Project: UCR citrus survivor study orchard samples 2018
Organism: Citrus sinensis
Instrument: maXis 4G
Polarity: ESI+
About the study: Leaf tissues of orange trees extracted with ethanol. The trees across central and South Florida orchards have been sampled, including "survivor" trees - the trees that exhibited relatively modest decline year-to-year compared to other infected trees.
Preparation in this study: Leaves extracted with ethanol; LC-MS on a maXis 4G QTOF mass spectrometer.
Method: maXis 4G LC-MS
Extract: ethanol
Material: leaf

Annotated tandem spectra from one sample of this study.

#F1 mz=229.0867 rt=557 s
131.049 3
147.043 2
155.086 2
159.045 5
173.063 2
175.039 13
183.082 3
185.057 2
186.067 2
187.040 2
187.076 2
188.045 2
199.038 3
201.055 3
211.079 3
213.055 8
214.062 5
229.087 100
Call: Composition C14H13O3+; not identified further. (p = 1.00).
Assigned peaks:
131.049 = C9H7O+ (C5H6O2 lost)
147.043 = C9H7O2+ (C5H6O lost)
155.086 = C12H11+ (C2H2O3 lost)
159.045 = C10H7O2+ (C4H6O lost)
175.039 = C10H7O3+ (C4H6 lost)
186.067 = C12H10O2+•
187.040 = C11H7O3+ (C3H6 lost)
187.076 = C12H11O2+ (C2H2O lost)
201.055 = C12H9O3+ (C2H4 lost)
213.055 = C13H9O3+ (CH4 lost)
214.062 = C13H10O3+•
229.087 = C14H13O3+ precursor

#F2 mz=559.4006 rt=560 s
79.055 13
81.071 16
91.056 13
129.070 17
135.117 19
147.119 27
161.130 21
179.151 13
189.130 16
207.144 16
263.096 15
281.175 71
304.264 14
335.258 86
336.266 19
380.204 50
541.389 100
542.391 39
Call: Composition C34H55O6+; not identified further. (p = 0.97).
Assigned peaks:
79.055 = C6H7+
129.070 = C10H9+
135.117 = C10H15+
281.175 = C16H25O4+
335.258 = C21H35O3+
336.266 = C21H36O3+•
541.389 = C34H53O5+ (H2O lost)

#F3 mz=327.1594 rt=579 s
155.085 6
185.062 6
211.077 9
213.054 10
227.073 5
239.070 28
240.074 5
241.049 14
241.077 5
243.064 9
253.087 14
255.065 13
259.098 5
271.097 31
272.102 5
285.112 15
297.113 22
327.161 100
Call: C20H23O4+; most likely C20H22O4 as [M+H]+. No structure assigned. (p = 0.95).
Assigned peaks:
155.085 = C12H11+
213.054 = C13H9O3+
239.070 = C15H11O3+ (C5H12O lost)
241.049 = C14H9O4+ (C6H14 lost)
243.064 = C14H11O4+ (C6H12 lost)
255.065 = C15H11O4+ (C5H12 lost)
271.097 = C16H15O4+ (C4H8 lost)
285.112 = C17H17O4+ (C3H6 lost)
297.113 = C18H17O4+ (C2H6 lost)
327.161 = C20H23O4+ precursor
Ranked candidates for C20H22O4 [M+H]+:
Dentatin, C=CC(C)(C)c1c2c(c(OC)c3ccc(=O)oc13)C=CC(C)(C)O2, p=0.29
C=CC(C)(C)c1c(OC)c2c(c3ccc(=O)oc13)OC(C)(C)C=C2, p=0.17
something else, p=0.54

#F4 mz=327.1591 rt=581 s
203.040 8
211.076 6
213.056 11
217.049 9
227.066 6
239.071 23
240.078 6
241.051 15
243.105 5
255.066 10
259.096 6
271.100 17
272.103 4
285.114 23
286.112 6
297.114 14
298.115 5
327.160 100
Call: C20H23O4+; most likely C20H22O4 as [M+H]+. No structure assigned. (p = 0.95).
Assigned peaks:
211.076 = C14H11O2+
239.071 = C15H11O3+ (C5H12O lost)
240.078 = C15H12O3+•
255.066 = C15H11O4+ (C5H12 lost)
259.096 = C15H15O4+ (C5H8 lost)
285.114 = C17H17O4+ (C3H6 lost)
297.114 = C18H17O4+ (C2H6 lost)
327.160 = C20H23O4+ precursor
Ranked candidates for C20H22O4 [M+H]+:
Dentatin, C=CC(C)(C)c1c2c(c(OC)c3ccc(=O)oc13)C=CC(C)(C)O2, p=0.29
C=CC(C)(C)c1c(OC)c2c(c3ccc(=O)oc13)OC(C)(C)C=C2, p=0.17
something else, p=0.54

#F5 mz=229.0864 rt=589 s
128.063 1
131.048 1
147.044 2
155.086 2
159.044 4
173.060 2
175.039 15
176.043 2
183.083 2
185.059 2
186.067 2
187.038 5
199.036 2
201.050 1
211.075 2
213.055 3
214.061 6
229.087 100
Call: C14H13O3+; most likely C14H12O3 as [M+H]+. No structure assigned. (p = 0.95).
Assigned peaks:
147.044 = C9H7O2+ (C5H6O lost)
155.086 = C12H11+ (C2H2O3 lost)
159.044 = C10H7O2+ (C4H6O lost)
173.060 = C11H9O2+ (C3H4O lost)
175.039 = C10H7O3+ (C4H6 lost)
186.067 = C12H10O2+•
211.075 = C14H11O2+ (H2O lost)
213.055 = C13H9O3+ (CH4 lost)
229.087 = C14H13O3+ precursor
Ranked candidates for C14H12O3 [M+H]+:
Seselin, CC1(C)C=Cc2c(ccc3ccc(=O)oc23)O1, p=0.19
Xanthyletin, CC1(C)C=Cc2cc3ccc(=O)oc3cc2O1, p=0.11
something else, p=0.70

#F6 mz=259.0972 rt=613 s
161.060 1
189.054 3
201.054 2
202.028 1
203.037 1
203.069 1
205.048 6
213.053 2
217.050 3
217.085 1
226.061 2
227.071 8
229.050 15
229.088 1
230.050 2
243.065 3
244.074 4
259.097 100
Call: C15H15O4+; most likely C15H14O4 as [M+H]+. No structure assigned. (p = 0.91).
Assigned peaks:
161.060 = C10H9O2+ (C5H6O2 lost)
189.054 = C11H9O3+ (C4H6O lost)
201.054 = C12H9O3+ (C3H6O lost)
217.050 = C12H9O4+ (C3H6 lost)
227.071 = C14H11O3+ (CH4O lost)
229.050 = C13H9O4+ (C2H6 lost)
243.065 = C14H11O4+ (CH4 lost)
244.074 = C14H12O4+•
259.097 = C15H15O4+ precursor
Ranked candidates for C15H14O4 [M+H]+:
Xanthoxyletin, COc1c2c(cc3oc(=O)ccc13)OC(C)(C)C=C2, p=0.24
5-Methoxyseselin, COc1cc2c(c3oc(=O)ccc13)C=CC(C)(C)O2, p=0.07
something else, p=0.69

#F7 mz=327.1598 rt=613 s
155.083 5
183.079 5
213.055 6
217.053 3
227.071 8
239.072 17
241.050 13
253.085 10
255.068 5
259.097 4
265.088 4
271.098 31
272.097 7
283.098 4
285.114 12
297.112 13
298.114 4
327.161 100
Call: C20H23O4+; most likely C20H22O4 as [M+H]+. No structure assigned. (p = 0.96).
Assigned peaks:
213.055 = C13H9O3+
227.071 = C14H11O3+
241.050 = C14H9O4+ (C6H14 lost)
253.085 = C16H13O3+ (C4H10O lost)
259.097 = C15H15O4+ (C5H8 lost)
271.098 = C16H15O4+ (C4H8 lost)
297.112 = C18H17O4+ (C2H6 lost)
327.161 = C20H23O4+ precursor
Ranked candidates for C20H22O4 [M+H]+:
Dentatin, C=CC(C)(C)c1c2c(c(OC)c3ccc(=O)oc13)C=CC(C)(C)O2, p=0.29
C=CC(C)(C)c1c(OC)c2c(c3ccc(=O)oc13)OC(C)(C)C=C2, p=0.17
something else, p=0.54

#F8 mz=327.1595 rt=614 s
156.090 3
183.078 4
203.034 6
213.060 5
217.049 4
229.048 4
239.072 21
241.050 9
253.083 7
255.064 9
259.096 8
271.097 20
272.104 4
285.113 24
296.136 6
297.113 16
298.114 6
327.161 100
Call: C20H23O4+; most likely C20H22O4 as [M+H]+. No structure assigned. (p = 0.94).
Assigned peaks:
203.034 = C11H7O4+
217.049 = C12H9O4+
241.050 = C14H9O4+ (C6H14 lost)
255.064 = C15H11O4+ (C5H12 lost)
259.096 = C15H15O4+ (C5H8 lost)
271.097 = C16H15O4+ (C4H8 lost)
272.104 = C16H16O4+•
285.113 = C17H17O4+ (C3H6 lost)
297.113 = C18H17O4+ (C2H6 lost)
327.161 = C20H23O4+ precursor
Ranked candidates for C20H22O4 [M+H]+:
Dentatin, C=CC(C)(C)c1c2c(c(OC)c3ccc(=O)oc13)C=CC(C)(C)O2, p=0.29
C=CC(C)(C)c1c(OC)c2c(c3ccc(=O)oc13)OC(C)(C)C=C2, p=0.17
something else, p=0.54
